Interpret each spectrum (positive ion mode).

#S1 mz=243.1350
[161.082, 100] [C8H9N4+ (C4H6N2 lost)];[202.109, 76] [C10H12N5+ (C2H3N lost)];[243.136, 61] [C12H15N6+ (precursor)];[241.120, 21];[200.093, 19] [C10H10N5+ (C2H5N lost)];[134.071, 19] [C7H8N3+];[120.056, 18] [C6H6N3+];[163.097, 16] [C8H11N4+ (C4H4N2 lost)];[159.067, 15] [C8H7N4+ (C4H8N2 lost)];[220.118, 14];[122.071, 14] [C6H8N3+];[81.046, 13] [C4H5N2+];[175.098, 13] [C9H11N4+ (C3H4N2 lost)];[160.087, 12] [C9H10N3+ (C3H5N3 lost)]
Result: Composition C12H15N6+; not identified further. Another ion of the same compound would help confirm this. Elutes at 4.8 min.

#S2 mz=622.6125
[264.268, 100] [C18H34N+];[82.066, 23] [C5H8N+];[265.271, 17];[282.279, 10] [C18H36NO+];[604.603, 9] [C40H78NO2+ (H2O lost)];[67.055, 7] [C5H7+];[252.268, 7] [C17H34N+];[81.070, 6] [C6H9+];[79.055, 5] [C6H7+];[57.071, 5] [C4H9+];[55.055, 5] [C4H7+];[605.606, 4];[56.050, 4] [C3H6N+];[95.086, 4] [C7H11+]
Result: Fragments are those of a ceramide. Mass fits Cer 18:1;O2/22:0, C40H79NO3, as [M+H]+. Double-bond positions are not determined. Elutes at 4.9 min.

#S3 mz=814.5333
[184.073, 100];[86.097, 30] [C5H12N+];[125.000, 21];[185.077, 7];[60.081, 6] [C3H10N+];[120.966, 4];[98.984, 4];[71.074, 3];[164.008, 3];[197.081, 3];[87.100, 3];[81.070, 3];[186.078, 2];[104.107, 2]
Result: Composition C45H78NNaO8P+; not identified further. Likely class: Glycerophospholipids. Another ion of the same compound would help confirm this. Elutes at 4.9 min.

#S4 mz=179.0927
[137.082, 100] [C6H9N4+ (C2H2O lost)];[95.061, 41] [C5H7N2+ (C3H4N2O lost)];[56.014, 39] [C2H2NO+];[179.093, 38] [C8H11N4O+ (precursor)];[136.087, 27] [C7H10N3+ (HNCO lost)];[97.040, 26] [C4H5N2O+ (C4H6N2 lost)];[110.072, 20] [C5H8N3+ (C3H3NO lost)];[68.050, 15] [C4H6N+];[116.972, 13];[96.056, 13] [C4H6N3+ (C4H5NO lost)];[97.077, 10] [C5H9N2+ (C3H2N2O lost)];[122.072, 10] [C6H8N3+ (C2H3NO lost)];[120.056, 10] [C6H6N3+ (C2H5NO lost)];[138.102, 10]
Result: Composition C8H11N4O+; not identified further. Elutes at 4.9 min.

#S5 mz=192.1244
[192.124, 100] [C9H14N5+ (precursor)];[149.082, 97] [C7H9N4+ (C2H5N lost)];[110.072, 79] [C5H8N3+ (C4H6N2 lost)];[151.098, 68] [C7H11N4+ (C2H3N lost)];[136.087, 66] [C7H10N3+ (C2H4N2 lost)];[109.076, 63] [C6H9N2+ (C3H5N3 lost)];[150.103, 55] [C8H12N3+ (CH2N2 lost)];[83.061, 40] [C4H7N2+];[134.071, 39] [C7H8N3+ (C2H6N2 lost)];[95.061, 38] [C5H7N2+ (C4H7N3 lost)];[112.087, 37] [C5H10N3+ (C4H4N2 lost)];[56.050, 35] [C3H6N+];[81.045, 35] [C4H5N2+];[122.071, 34] [C6H8N3+ (C3H6N2 lost)]
Result: Ion formula probably C9H14N5+. Elutes at 4.9 min.

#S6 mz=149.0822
[149.082, 100];[67.030, 61] [C3H3N2+ (C4H6N2 lost)];[122.071, 41] [C6H8N3+ (HCN lost)];[107.061, 40] [C6H7N2+ (CH2N2 lost)];[108.069, 35] [C6H8N2+•];[111.079, 30];[110.072, 22] [C5H8N3+ (C2HN lost)];[68.050, 18] [C4H6N+ (C3H3N3 lost)];[109.077, 17] [C6H9N2+ (CN2 lost)];[108.057, 16] [C5H6N3+ (C2H3N lost)];[110.084, 14];[81.045, 13] [C4H5N2+ (C3H4N2 lost)];[66.034, 13] [C4H4N+ (C3H5N3 lost)];[80.050, 7] [C5H6N+ (C2H3N3 lost)]
Result: Composition C7H9N4+; not identified further. Elutes at 4.9 min.

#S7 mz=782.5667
[184.073, 100];[86.097, 35] [C5H12N+];[125.000, 20];[146.982, 8] [C2H5NaO4P+];[60.081, 6] [C3H10N+];[71.074, 5];[185.077, 4];[98.984, 3];[104.107, 3];[95.086, 2];[81.070, 2];[57.071, 2];[67.055, 2];[782.568, 2] [C42H82NNaO8P+ (precursor)]
Result: Composition C42H82NNaO8P+; not identified further. Likely class: Glycerophospholipids. Elutes at 4.9 min.

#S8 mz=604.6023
[264.268, 100] [C18H34N+];[82.066, 21] [C5H8N+];[265.272, 17];[282.278, 10];[67.055, 8] [C5H7+];[252.268, 8] [C17H34N+];[81.070, 7] [C6H9+];[95.086, 7] [C7H11+];[262.252, 7] [C18H32N+];[604.608, 6] [C40H78NO2+ (precursor)];[57.071, 5] [C4H9+];[96.081, 5] [C6H10N+];[79.055, 5] [C6H7+];[69.070, 5] [C5H9+]
Result: Lipid: Cer 18:1;O2/22:0 (C40H79NO3, [M+H-H2O]+). Elutes at 5.0 min.

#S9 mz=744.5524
[184.073, 100] [C5H15NO4P+];[86.097, 27] [C5H12N+];[125.000, 20] [C2H6O4P+];[603.534, 10] [C39H71O4+];[81.070, 7] [C6H9+];[67.055, 6] [C5H7+];[95.086, 6] [C7H11+];[60.082, 5] [C3H10N+];[57.071, 5] [C4H9+];[83.061, 4];[604.537, 4];[185.077, 3];[71.086, 3];[109.101, 2]
Result: Composition C41H79NO8P+; not identified further. Likely class: Glycerophospholipids. Elutes at 5.0 min.

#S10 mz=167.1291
[125.082, 100] [C5H9N4+ (C3H6 lost)];[124.087, 62] [C6H10N3+ (C2H5N lost)];[83.061, 17] [C4H7N2+ (C4H8N2 lost)];[167.129, 13] [C8H15N4+ (precursor)];[165.113, 12];[109.076, 11] [C6H9N2+ (C2H6N2 lost)];[122.071, 10] [C6H8N3+ (C2H7N lost)];[150.102, 9] [C8H12N3+ (NH3 lost)];[56.050, 8] [C3H6N+];[107.061, 8] [C6H7N2+ (C2H8N2 lost)];[111.092, 7] [C6H11N2+ (C2H4N2 lost)];[148.087, 7];[59.061, 7] [C2H7N2+];[97.076, 7] [C5H9N2+ (C3H6N2 lost)]
Result: Composition C8H15N4+; not identified further. Elutes at 5.0 min.

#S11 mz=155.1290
[112.087, 100] [C5H10N3+ (C2H5N lost)];[110.072, 56] [C5H8N3+ (C2H7N lost)];[153.113, 42];[111.092, 40] [C6H11N2+ (CH4N2 lost)];[70.066, 39] [C4H8N+ (C3H7N3 lost)];[155.129, 39] [C7H15N4+ (precursor)];[95.061, 38] [C5H7N2+ (C2H8N2 lost)];[114.103, 35] [C5H12N3+ (C2H3N lost)];[136.087, 34];[69.045, 34] [C3H5N2+ (C4H10N2 lost)];[85.076, 26] [C4H9N2+ (C3H6N2 lost)];[97.076, 26] [C5H9N2+ (C2H6N2 lost)];[98.048, 25];[153.138, 24]
Result: Composition C7H15N4+; not identified further. Elutes at 5.0 min.

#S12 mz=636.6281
[264.268, 100] [C18H34N+];[82.066, 21] [C5H8N+];[265.272, 19];[282.279, 12] [C18H36NO+];[618.619, 9] [C41H80NO2+ (H2O lost)];[67.055, 7] [C5H7+];[252.268, 6];[79.055, 6] [C6H7+];[262.252, 6];[184.073, 5];[95.086, 5] [C7H11+];[81.070, 5] [C6H9+];[93.070, 4] [C7H9+];[55.055, 4] [C4H7+]
Result: Lipid: Cer 18:1;O2/23:0 (C41H81NO3, [M+H]+). Elutes at 5.0 min.

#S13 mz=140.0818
[98.072, 100] [C4H8N3+ (C2H2O lost)];[140.082, 61] [C6H10N3O+ (precursor)];[122.071, 51] [C6H8N3+ (H2O lost)];[58.030, 32] [C2H4NO+ (C4H6N2 lost)];[99.056, 24] [C4H7N2O+ (C2H3N lost)];[138.103, 18];[116.972, 17];[56.050, 15] [C3H6N+ (C3H4N2O lost)];[57.045, 11] [C2H5N2+ (C4H5NO lost)];[97.076, 11] [C5H9N2+ (HNCO lost)];[95.061, 10] [C5H7N2+ (CH3NO lost)];[71.061, 6] [C3H7N2+ (C3H3NO lost)];[57.935, 5];[81.045, 5] [C4H5N2+ (C2H5NO lost)]
Result: Likely formula C6H9N3O ([M+H]+, ion C6H10N3O+). Elutes at 5.0 min.

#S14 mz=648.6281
[264.268, 100] [C18H34N+];[82.066, 25] [C5H8N+];[262.253, 25] [C18H32N+];[265.272, 18];[81.070, 9] [C6H9+];[282.279, 9] [C18H36NO+];[630.616, 9];[252.268, 8] [C17H34N+];[67.055, 8] [C5H7+];[79.055, 7] [C6H7+];[95.086, 7] [C7H11+];[56.050, 6] [C3H6N+];[69.070, 6] [C5H9+];[93.070, 6] [C7H9+]
Result: Cer 18:1;O2/24:1, C42H81NO3, [M+H]+; ceramide by its class-specific fragments. Elutes at 5.1 min.

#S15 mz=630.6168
[264.268, 100];[262.252, 26];[82.066, 25] [C5H8N+];[265.271, 19];[282.278, 10];[67.055, 8] [C5H7+];[252.268, 7] [C17H34N+];[81.070, 7] [C6H9+];[630.620, 7] [C42H80NO2+ (precursor)];[93.070, 7] [C7H9+];[56.050, 7] [C3H6N+];[95.086, 6] [C7H11+];[79.055, 6] [C6H7+];[263.256, 6]
Result: Lipid: Cer 18:1;O2/24:1 (C42H81NO3, [M+H-H2O]+). Double-bond positions are not determined. Elutes at 5.1 min.

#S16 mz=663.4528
[327.078, 100] [C18H16O4P+];[439.203, 78] [C26H32O4P+];[383.140, 71] [C22H24O4P+];[57.071, 64];[551.329, 58] [C34H48O4P+];[495.266, 50] [C30H40O4P+];[607.391, 49] [C38H56O4P+ (C4H8 lost)];[440.206, 20];[608.394, 19];[552.332, 18];[328.081, 17];[251.046, 17];[384.143, 16];[496.269, 15]
Result: Formula C42H63O4P, ion [M+H]+. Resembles Tris(2,4-di-tert-butylphenyl)phosphate (CC(C)(C)c1ccc(OP(=O)(Oc2ccc(C(C)(C)C)cc2C(C)(C)C)Oc2ccc(C(C)(C)C)cc2C(C)(C)C)c(C(C)(C)C)c1) but not peak for peak; possibly an isomer. Compound class: Organic acids and derivatives / Organic phosphoric acids and derivatives. Elutes at 5.1 min.

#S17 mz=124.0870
[124.087, 100] [C6H10N3+ (precursor)];[83.061, 14] [C4H7N2+ (C2H3N lost)];[81.045, 11] [C4H5N2+ (C2H5N lost)];[82.053, 8];[122.072, 8];[54.035, 4] [C3H4N+ (C3H6N2 lost)];[56.050, 3] [C3H6N+ (C3H4N2 lost)];[107.061, 3] [C6H7N2+ (NH3 lost)];[68.050, 3] [C4H6N+ (C2H4N2 lost)];[80.050, 2] [C5H6N+ (CH4N2 lost)];[97.076, 2] [C5H9N2+ (HCN lost)];[95.061, 1] [C5H7N2+ (CH3N lost)];[59.061, 1] [C2H7N2+ (C4H3N lost)];[70.066, 1] [C4H8N+ (C2H2N2 lost)]
Result: Composition C6H10N3+; not identified further. Elutes at 5.2 min.

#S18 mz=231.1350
[148.087, 100] [C8H10N3+ (C3H5N3 lost)];[231.138, 91] [C11H15N6+ (precursor)];[229.141, 56];[149.082, 54] [C7H9N4+ (C4H6N2 lost)];[189.114, 53] [C10H13N4+ (CH2N2 lost)];[190.109, 42] [C9H12N5+ (C2H3N lost)];[122.071, 38] [C6H8N3+];[107.061, 38] [C6H7N2+];[124.087, 37] [C6H10N3+];[110.072, 35] [C5H8N3+];[56.050, 31] [C3H6N+];[136.087, 29] [C7H10N3+ (C4H5N3 lost)];[188.093, 29] [C9H10N5+ (C2H5N lost)];[163.097, 27] [C8H11N4+ (C3H4N2 lost)]
Result: Composition C11H15N6+; not identified further. Another ion of the same compound would help confirm this. Elutes at 5.2 min.

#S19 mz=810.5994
[184.073, 100] [C5H15NO4P+];[86.097, 32] [C5H12N+];[125.000, 21] [C2H6O4P+];[185.077, 6];[60.081, 6] [C3H10N+];[71.074, 4];[146.982, 3];[98.984, 3];[87.100, 2];[104.107, 2];[81.070, 2];[197.081, 1];[95.086, 1];[67.055, 1]
Result: Likely formula C46H84NO8P ([M+H]+, ion C46H85NO8P+). Likely class: Glycerophospholipids. Elutes at 5.2 min.

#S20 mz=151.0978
[111.079, 100];[110.072, 99] [C5H8N3+ (C2H3N lost)];[67.030, 95] [C3H3N2+ (C4H8N2 lost)];[151.098, 91] [C7H11N4+ (precursor)];[109.077, 45] [C6H9N2+ (CH2N2 lost)];[68.050, 40] [C4H6N+ (C3H5N3 lost)];[122.071, 39] [C6H8N3+ (CH3N lost)];[149.082, 38];[108.069, 35] [C6H8N2+•];[112.088, 29] [C5H10N3+ (C2HN lost)];[124.087, 27] [C6H10N3+ (HCN lost)];[83.061, 27] [C4H7N2+ (C3H4N2 lost)];[69.045, 26] [C3H5N2+ (C4H6N2 lost)];[95.061, 22] [C5H7N2+ (C2H4N2 lost)]
Result: Composition C7H11N4+; not identified further. Elutes at 5.3 min.

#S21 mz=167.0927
[125.082, 100] [C5H9N4+ (C2H2O lost)];[124.087, 66] [C6H10N3+ (HNCO lost)];[83.061, 21] [C4H7N2+ (C3H4N2O lost)];[165.113, 17];[109.076, 14] [C6H9N2+ (CH2N2O lost)];[150.102, 12];[122.071, 11] [C6H8N3+ (CH3NO lost)];[167.092, 11] [C7H11N4O+ (precursor)];[111.092, 10] [C6H11N2+ (CN2O lost)];[56.050, 10] [C3H6N+];[59.061, 10] [C2H7N2+];[148.087, 10];[97.076, 9] [C5H9N2+ (C2H2N2O lost)];[98.072, 8] [C4H8N3+ (C3H3NO lost)]
Result: Likely formula C7H10N4O ([M+H]+, ion C7H11N4O+). Likely class: Organonitrogen compounds. Elutes at 5.4 min.
Chance of each structure for C7H10N4O [M+H]+: CC(=O)Nc1nc(C)nc(C)n1 (in silico) 6%; CC(=O)Nc1nnc(C)c(C)n1 (in silico) 5%; N-[6-(methylamino)pyrimidin-4-yl]acetamide, CNc1cc(NC(C)=O)ncn1 4%; none of these 85%

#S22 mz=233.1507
[233.151, 100] [C11H17N6+ (precursor)];[124.087, 68] [C6H10N3+];[110.072, 67] [C5H8N3+];[109.076, 51] [C6H9N2+];[190.108, 50] [C9H12N5+ (C2H5N lost)];[56.050, 48] [C3H6N+];[122.071, 48] [C6H8N3+];[112.087, 46] [C5H10N3+];[95.061, 44] [C5H7N2+];[136.087, 44] [C7H10N3+ (C4H7N3 lost)];[149.082, 43];[97.076, 43] [C5H9N2+];[151.098, 41] [C7H11N4+ (C4H6N2 lost)];[148.087, 40] [C8H10N3+ (C3H7N3 lost)]
Result: Composition C11H17N6+; not identified further. Another ion of the same compound would help confirm this. Elutes at 5.4 min.

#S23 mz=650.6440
[264.268, 100] [C18H34N+];[82.066, 23] [C5H8N+];[265.272, 21];[67.055, 18] [C5H7+];[81.070, 15] [C6H9+];[91.055, 14] [C7H7+];[57.071, 14] [C4H9+];[95.086, 13] [C7H11+];[79.055, 12] [C6H7+];[93.070, 11] [C7H9+];[282.279, 10] [C18H36NO+];[184.073, 9];[55.055, 8] [C4H7+];[71.086, 8] [C5H11+]
Result: Fragments are those of a ceramide. Mass fits Cer 18:1;O2/24:0, C42H83NO3, as [M+H]+. Double-bond positions are not determined. Elutes at 5.5 min.

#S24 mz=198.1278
[91.055, 100] [C7H7+];[198.128, 12] [C14H16N+ (precursor)];[74.097, 11];[113.082, 9];[160.074, 7];[92.058, 7];[137.082, 6];[118.040, 6];[155.093, 5];[66.034, 5] [C4H4N+];[110.072, 5];[179.093, 5];[159.067, 5];[112.087, 4]
Result: Composition C14H16N+; not identified further. Elutes at 5.5 min.

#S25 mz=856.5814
[86.097, 100] [C5H12N+];[146.982, 70] [C2H5NaO4P+];[673.515, 42];[184.073, 36];[797.508, 28] [C45H75NaO8P+ (C3H9N lost)];[91.055, 21] [C7H7+];[674.520, 20];[856.581, 19] [C48H84NNaO8P+ (precursor)];[71.074, 18];[67.055, 18] [C5H7+];[79.055, 14] [C6H7+];[95.086, 13] [C7H11+];[81.070, 12] [C6H9+];[798.511, 12]
Result: Likely formula C48H84NO8P ([M+Na]+, ion C48H84NNaO8P+). Likely class: Glycerophospholipids. Elutes at 5.6 min.

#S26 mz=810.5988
[184.073, 100] [C5H15NO4P+];[86.097, 41] [C5H12N+];[125.000, 21] [C2H6O4P+];[146.982, 13];[185.077, 6];[60.081, 6] [C3H10N+];[71.074, 5];[98.984, 3];[81.070, 3];[67.055, 3];[627.529, 3];[87.100, 3];[95.086, 3];[57.071, 2]
Result: Likely formula C46H84NO8P ([M+H]+, ion C46H85NO8P+). Likely class: Glycerophospholipids. Elutes at 5.6 min.

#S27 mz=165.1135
[124.087, 100] [C6H10N3+ (C2H3N lost)];[107.061, 100] [C6H7N2+ (C2H6N2 lost)];[148.087, 99] [C8H10N3+ (NH3 lost)];[165.114, 90] [C8H13N4+ (precursor)];[83.061, 62] [C4H7N2+ (C4H6N2 lost)];[125.082, 30] [C5H9N4+ (C3H4 lost)];[163.098, 27];[120.081, 18];[142.967, 17];[66.034, 14] [C4H4N+ (C4H9N3 lost)];[122.072, 12] [C6H8N3+ (C2H5N lost)];[59.061, 10] [C2H7N2+];[125.071, 8];[81.045, 7] [C4H5N2+ (C4H8N2 lost)]
Result: Composition C8H13N4+; not identified further. Elutes at 5.6 min.

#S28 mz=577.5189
[577.519, 100] [C37H69O4+ (precursor)];[95.086, 60] [C7H11+];[57.071, 60] [C4H9+];[81.070, 55] [C6H9+];[69.071, 49] [C5H9+];[67.055, 46] [C5H7+];[55.055, 37] [C4H7+];[71.086, 37] [C5H11+];[83.086, 33] [C6H11+];[109.101, 31] [C8H13+];[184.073, 27] [C9H12O4+•];[97.102, 19] [C7H13+];[85.102, 17] [C6H13+];[86.097, 17]
Result: The ion is best explained as C37H69O4+. Elutes at 5.6 min.

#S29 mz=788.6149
[184.073, 100] [C5H15NO4P+];[86.097, 30] [C5H12N+];[125.000, 21] [C2H6O4P+];[185.077, 6];[60.081, 6] [C3H10N+];[98.985, 3];[71.074, 3];[104.107, 2];[70.066, 2];[87.100, 2];[81.070, 2];[603.534, 2];[84.081, 1];[67.055, 1]
Result: [M+H]+ of PC 36:1, C44H86NO8P (rule-based lipid annotation). Only the total of carbons and double bonds is known. Elutes at 5.8 min.

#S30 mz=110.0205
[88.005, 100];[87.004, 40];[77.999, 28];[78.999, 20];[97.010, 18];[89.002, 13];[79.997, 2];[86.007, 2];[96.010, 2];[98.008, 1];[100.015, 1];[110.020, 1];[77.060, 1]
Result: Unassigned. Elutes at 5.8 min.

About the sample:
Sample origin: Mus musculus
Instrument: Q Exactive
This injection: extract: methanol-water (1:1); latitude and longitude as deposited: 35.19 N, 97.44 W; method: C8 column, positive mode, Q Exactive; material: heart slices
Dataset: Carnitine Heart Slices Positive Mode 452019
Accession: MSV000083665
